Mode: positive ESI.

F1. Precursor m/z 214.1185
55.0182 5 C3H3O+
55.0543 22 C4H7+
57.0443 4 C2H5N2+
57.0690 5 C4H9+
70.0648 41 C4H8N+
72.0811 17 C4H10N+
82.0648 16 C5H8N+
85.0395 39 C3H5N2O+
99.0914 36 C5H11N2+
124.0746 5
125.0716 83 C6H9N2O+ loss of C3H7NO2
125.9884 7
126.0732 14
127.0876 100 C6H11N2O+ loss of C3H5NO2
128.0894 6
153.0664 13 C7H9N2O2+ loss of C2H7NO
155.0827 14
168.0660 4 C8H10NO3+ loss of CH6N2
169.0762 18
170.0363 4
170.0810 8
195.0766 43
197.0925 38 C9H13N2O3+ loss of NH3
198.0762 7
Call: The ion is C9H16N3O3+. Elutes at 3.0 min.
Structure candidates for C9H15N3O3 [M+H]+, most likely first: 2-[(2S,5S)-3,6-dioxo-5-propan-2-ylpiperazin-2-yl]acetamide, CC(C)C1NC(=O)C(CC(N)=O)NC1=O (in silico) (0.16); 3-amino-4-[(2S)-2-formylpyrrolidin-1-yl]-4-oxobutanamide, NC(=O)CC(N)C(=O)N1CCCC1C=O (0.11); something else (0.73)

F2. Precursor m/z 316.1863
55.0534 15 C4H7+
56.0483 6
70.0644 100 C4H8N+
71.0679 10
72.0805 20 C4H10N+
84.0805 11 C5H10N+
86.0960 17 C5H12N+
97.0260 5
101.0696 12
102.0561 9
112.0523 12
120.0814 5 C8H10N+
129.1028 5 C6H13N2O+
130.0508 7 C5H8NO3+
136.0605 14 C4H10NO4+
138.1271 6 C9H16N+
143.1179 9 C7H15N2O+
148.0958 6
152.0000 4
169.1346 11 C9H17N2O+
180.1104 4
182.0761 4
183.1494 33 C10H19N2O+
196.9992 6
197.1297 6
201.0863 9 C8H13N2O4+
243.1113 4
251.0359 6
Call: Ion C14H26N3O5+, likely [M+H]+ of C14H25N3O5; structure open. Elutes at 3.0 min.

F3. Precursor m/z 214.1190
60.0441 6 C2H6NO+
69.0697 6 C5H9+
70.0646 44 C4H8N+
72.0806 19 C4H10N+
72.9593 5
77.0398 6
83.0611 5 C4H7N2+
85.0400 14 C3H5N2O+
99.0910 14 C5H11N2+
100.0927 4
110.0717 5 C5H8N3+
113.0350 8 C4H5N2O2+
118.0671 6
125.0720 88 C6H9N2O+ loss of C3H7NO2
126.0792 5
127.0870 100 C6H11N2O+ loss of C3H5NO2
128.0902 8
130.0856 8 C6H12NO2+ loss of C3H4N2O
152.0696 6
153.0666 21 C7H9N2O2+ loss of C2H7NO
155.0825 35 C7H11N2O2+ loss of C2H5NO
168.0699 5
169.0758 14
170.0843 17
195.0756 13
196.0802 8
197.0918 57 C9H13N2O3+ loss of NH3
198.0803 5
Call: The ion is C9H16N3O3+. Elutes at 3.0 min.
Structure candidates for C9H15N3O3 [M+H]+, most likely first: 2-[(2S,5S)-3,6-dioxo-5-propan-2-ylpiperazin-2-yl]acetamide, CC(C)C1NC(=O)C(CC(N)=O)NC1=O (in silico) (0.16); 3-amino-4-[(2S)-2-formylpyrrolidin-1-yl]-4-oxobutanamide, NC(=O)CC(N)C(=O)N1CCCC1C=O (0.11); something else (0.73)

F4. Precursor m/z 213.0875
70.0646 70 C4H8N+
72.0800 33 C4H10N+
80.0130 5 C4H2NO+
82.0828 4
84.0800 6 C5H10N+
85.0394 27 C3H5N2O+
86.0973 6
99.0938 13
104.9585 6
125.0714 94 C6H9N2O+ loss of C3H4O3
126.0727 5
127.0869 100 C6H11N2O+ loss of C3H2O3
129.1152 5
153.0647 17
155.0626 4
155.0825 25 C7H11N2O2+ loss of C2H2O2
168.9736 4
169.0777 12
170.0821 6 C8H12NO3+ loss of HNCO
178.0599 5
195.0766 57 C9H11N2O3+ loss of H2O
196.0805 9
197.0917 34
198.0804 9
Call: Ion C9H13N2O4+, likely [M+H]+ of C9H12N2O4; structure open. Class: Carboxylic acids and derivatives. Elutes at 3.1 min.
Structure candidates for C9H12N2O4 [M+H]+, most likely first: O=C(O)CC1NC(=O)C2CCCN2C1=O (0.49); 2-(1-cyclobutyl-2,5-dioxoimidazolidin-4-yl)acetic acid, O=C(O)CC1NC(=O)N(C2CCC2)C1=O (0.03); something else (0.48)

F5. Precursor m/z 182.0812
65.0392 16 C5H5+
70.0647 5
72.0845 5
83.0597 5
84.0811 4
88.0224 4
91.0542 100 C7H7+ loss of C2H5NO3
92.0593 6
93.0459 5
95.0499 8 C6H7O+ loss of C3H5NO2
98.0956 4
103.0532 4
104.0555 4
105.0481 5
110.0719 7
116.9319 4
119.0492 60 C8H7O+ loss of CH5NO2
123.0439 10 C7H7O2+ loss of C2H5NO
136.0765 70 C8H10NO+ loss of CH2O2
137.0785 6
147.0462 6
182.0806 5 precursor
Call: C9H11NO3, [M+H]+: Tyrosine or an isomer (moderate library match). NC(Cc1ccc(O)cc1)C(=O)O Alternative with the same formula: 3-Hydroxyphenylalanine (NC(Cc1cccc(O)c1)C(=O)O). Elutes at 3.1 min.

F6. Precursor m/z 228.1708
55.0543 8 C4H7+
56.0486 6 C3H6N+
68.0490 8 C4H6N+
69.0686 6
70.0649 100 C4H8N+
71.0678 6
72.0800 14 C4H10N+
83.0591 8
84.0443 21 C4H6NO+
84.0810 31 C5H10N+
85.0397 7 C3H5N2O+
86.0965 52 C5H12N+
99.0915 11 C5H11N2+
102.0540 5 C4H8NO2+
110.0716 29 C5H8N3+
112.0750 13 C6H10NO+
127.0869 38 C6H11N2O+
129.1024 12 C6H13N2O+ loss of C5H9NO
130.0480 5
130.0876 14
147.1137 16 C6H15N2O2+ loss of C5H7N
156.0771 28 C6H10N3O2+ loss of C5H12
156.0904 5
183.1496 17 C10H19N2O+ loss of CH3NO
210.1330 5
211.1440 70 C11H19N2O2+ loss of NH3
212.1486 5
228.1732 22 precursor
Call: Ion C11H22N3O2+, likely [M+H]+ of C11H21N3O2; structure open. Elutes at 3.1 min.
Structure candidates for C11H21N3O2 [M+H]+, most likely first: CC(C)CC1NC(=O)C(CCCN)NC1=O (in silico) (0.10); 3-(4-aminobutyl)-6-propan-2-ylpiperazine-2,5-dione, CC(C)C1NC(=O)C(CCCCN)NC1=O (in silico) (0.04); something else (0.86)

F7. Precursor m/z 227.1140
55.0531 6
67.0513 6
69.0692 6 C5H9+
70.0644 100 C4H8N+
72.0805 12 C4H10N+
82.0632 6
84.0440 10 C4H6NO+
84.0805 49 C5H10N+
86.0959 69 C5H12N+
87.0993 13
96.0441 14 C5H6NO+
98.0591 11
110.0716 52 C5H8N3+
112.0752 11
112.0867 6 C5H10N3+
127.0872 36 C6H11N2O+
129.1026 13 C6H13N2O+ loss of C3H2N2O2
130.0876 12
147.1148 8
155.0833 7
156.0762 8 C6H10N3O2+ loss of C3H5NO
171.1156 6
181.1032 12
181.1340 7
183.1497 30
184.9703 7
209.1276 17
211.1435 94
Call: Ion C9H15N4O3+, likely [M+H]+ of C9H14N4O3; structure open. Elutes at 3.1 min.

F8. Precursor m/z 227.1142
56.0490 6 C3H6N+
67.0537 4 C5H7+
69.0686 11
70.0645 100 C4H8N+
72.0796 7
80.0486 4 C5H6N+
82.0650 5 C5H8N+
84.0445 13 C4H6NO+
84.0801 38 C5H10N+
85.0395 10 C3H5N2O+
86.0961 53 C5H12N+
91.0545 5 C7H7+
93.0455 7 C5H5N2+
98.0609 8 C5H8NO+
99.0932 5
110.0714 38 C5H8N3+
111.0748 6
112.0767 7
113.0337 5 C4H5N2O2+
120.9521 5
127.0870 39 C6H11N2O+
129.1014 8 C6H13N2O+ loss of C3H2N2O2
147.1142 14
155.0791 4
156.0779 16
183.1503 25
209.1307 6
211.1445 62
Call: Ion C9H15N4O3+, likely [M+H]+ of C9H14N4O3; structure open. Elutes at 3.1 min.

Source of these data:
Organism or sample type: Pseudomonas aeruginosa
Acquired on: timsTOF Pro
Study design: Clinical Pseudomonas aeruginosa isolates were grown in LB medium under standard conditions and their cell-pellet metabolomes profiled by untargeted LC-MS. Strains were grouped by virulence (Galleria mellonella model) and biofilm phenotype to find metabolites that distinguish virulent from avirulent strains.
Time: grown to OD600 about 2
Strain: isolate ZG8038581181
Material: bacterial cell pellet
Extract: methanol
Method: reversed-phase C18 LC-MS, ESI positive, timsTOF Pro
Medium: LB medium
Dataset: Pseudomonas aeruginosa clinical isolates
Tags: Pseudomonas aeruginosa
MassIVE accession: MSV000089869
